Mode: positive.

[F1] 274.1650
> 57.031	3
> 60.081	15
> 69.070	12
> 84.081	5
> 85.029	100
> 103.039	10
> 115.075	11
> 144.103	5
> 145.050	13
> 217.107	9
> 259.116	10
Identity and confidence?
Fragments are those of a acylcarnitine. Mass fits CAR 6:1;O, C13H23NO5, as [M+H]+. The places of the oxygens and of any double bond are not determined. tR 0.9 min.
Peaks:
- 60.081 C3H10N+
- 69.070 C5H9+
- 84.081 C5H10N+
- 85.029 C4H5O2+
- 103.039 C4H7O3+
- 115.075 C6H11O2+
- 144.103 C7H14NO2+
- 145.050 C6H9O4+
- 217.107 C10H17O5+ (loss of C3H7N)

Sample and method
Organism or sample type: Homo sapiens
Mass spectrometer: Q Exactive
Preparation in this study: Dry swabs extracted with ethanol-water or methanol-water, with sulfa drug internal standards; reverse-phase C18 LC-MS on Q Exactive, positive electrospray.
Extract: ethanol-water (1:1)
Treatment: bacteriophage therapy with antibiotics
Time: day 6
Material: skin swab
Method: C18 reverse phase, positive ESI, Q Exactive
Clinical group: Staphylococcus aureus device infection
Project: Bacteriophage
Tags: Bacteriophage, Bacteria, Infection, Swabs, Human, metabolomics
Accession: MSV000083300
